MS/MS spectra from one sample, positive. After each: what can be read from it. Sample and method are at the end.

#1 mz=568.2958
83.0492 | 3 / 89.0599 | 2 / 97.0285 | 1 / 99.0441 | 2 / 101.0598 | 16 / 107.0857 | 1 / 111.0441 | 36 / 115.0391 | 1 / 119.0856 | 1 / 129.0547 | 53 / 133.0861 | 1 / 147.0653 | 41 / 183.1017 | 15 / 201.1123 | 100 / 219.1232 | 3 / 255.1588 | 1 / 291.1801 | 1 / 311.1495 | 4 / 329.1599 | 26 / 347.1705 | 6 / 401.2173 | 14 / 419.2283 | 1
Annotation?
Likely formula C25H42O13 ([M+NH4]+, ion C25H46NO13+). tR 6.9 min.
Peak formulas, by exact mass: 101.0598 = C5H9O2+ | 111.0441 = C6H7O2+ | 129.0547 = C6H9O3+ | 147.0653 = C6H11O4+ | 183.1017 = C10H15O3+ | 201.1123 = C10H17O4+ | 329.1599 = C16H25O7+ | 347.1705 = C16H27O8+ | 401.2173 = C20H33O8+ (C5H13NO5 lost)

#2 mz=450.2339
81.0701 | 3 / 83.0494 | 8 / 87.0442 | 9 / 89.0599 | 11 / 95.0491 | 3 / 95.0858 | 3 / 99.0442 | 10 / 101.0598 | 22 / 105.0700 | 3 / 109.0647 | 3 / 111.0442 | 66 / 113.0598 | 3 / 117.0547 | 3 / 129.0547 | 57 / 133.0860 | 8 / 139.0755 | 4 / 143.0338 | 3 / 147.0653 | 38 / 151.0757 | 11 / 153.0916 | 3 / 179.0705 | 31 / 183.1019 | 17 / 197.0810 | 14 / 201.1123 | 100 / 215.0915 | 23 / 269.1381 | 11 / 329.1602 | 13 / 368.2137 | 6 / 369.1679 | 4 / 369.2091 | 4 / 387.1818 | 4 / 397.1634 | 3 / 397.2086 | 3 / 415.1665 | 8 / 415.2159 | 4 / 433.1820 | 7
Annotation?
Likely formula C20H32O10 ([M+NH4]+, ion C20H36NO10+). Class: Carboxylic acids and derivatives. tR 6.9 min.
Peak formulas, by exact mass: 83.0494 = C5H7O+ | 87.0442 = C4H7O2+ | 89.0599 = C4H9O2+ | 99.0442 = C5H7O2+ | 101.0598 = C5H9O2+ | 111.0442 = C6H7O2+ | 129.0547 = C6H9O3+ | 133.0860 = C6H13O3+ | 147.0653 = C6H11O4+ | 151.0757 = C9H11O2+ | 179.0705 = C10H11O3+ | 183.1019 = C10H15O3+ | 197.0810 = C10H13O4+ | 201.1123 = C10H17O4+ | 215.0915 = C10H15O5+ | 269.1381 = C14H21O5+ (C6H15NO5 lost) | 329.1602 = C16H25O7+ (C4H11NO3 lost)

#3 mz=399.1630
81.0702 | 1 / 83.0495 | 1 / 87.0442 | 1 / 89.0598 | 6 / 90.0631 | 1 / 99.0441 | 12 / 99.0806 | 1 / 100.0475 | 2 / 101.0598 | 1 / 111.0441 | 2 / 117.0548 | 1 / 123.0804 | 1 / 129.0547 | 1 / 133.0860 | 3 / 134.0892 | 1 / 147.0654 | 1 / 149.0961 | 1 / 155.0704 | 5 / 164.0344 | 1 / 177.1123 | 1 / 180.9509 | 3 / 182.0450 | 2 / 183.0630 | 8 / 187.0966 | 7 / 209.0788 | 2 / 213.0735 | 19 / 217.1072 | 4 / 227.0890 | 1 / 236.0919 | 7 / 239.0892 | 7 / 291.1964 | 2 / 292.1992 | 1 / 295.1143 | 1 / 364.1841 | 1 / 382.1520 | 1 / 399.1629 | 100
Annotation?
Likely formula C17H28O9 ([M+Na]+, ion C17H28NaO9+). tR 7.0 min.
Peak formulas, by exact mass: 81.0702 = C6H9+ | 87.0442 = C4H7O2+ | 89.0598 = C4H9O2+ | 99.0441 = C5H7O2+ | 99.0806 = C6H11O+ | 101.0598 = C5H9O2+ | 111.0441 = C6H7O2+ | 129.0547 = C6H9O3+ | 133.0860 = C6H13O3+ | 149.0961 = C10H13O+ | 155.0704 = C8H11O3+ | 183.0630 = C7H12NaO4+ | 187.0966 = C9H15O4+ | 209.0788 = C9H14NaO4+ (C8H14O5 lost) | 213.0735 = C8H14NaO5+ (C9H14O4 lost) | 217.1072 = C10H17O5+ (C7H11NaO4 lost) | 227.0890 = C9H16NaO5+ (C8H12O4 lost) | 239.0892 = C10H16NaO5+ (C7H12O4 lost) | 399.1629 = C17H28NaO9+ precursor

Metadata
Source given for the study: environmental samples
Acquired on: Q Exactive
Study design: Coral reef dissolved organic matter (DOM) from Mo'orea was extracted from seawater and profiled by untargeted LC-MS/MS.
Setting: coral reef, Mo'orea
Material: seawater DOM (PPL extract)
Method: Q Exactive LC-MS/MS, PPL extract
Data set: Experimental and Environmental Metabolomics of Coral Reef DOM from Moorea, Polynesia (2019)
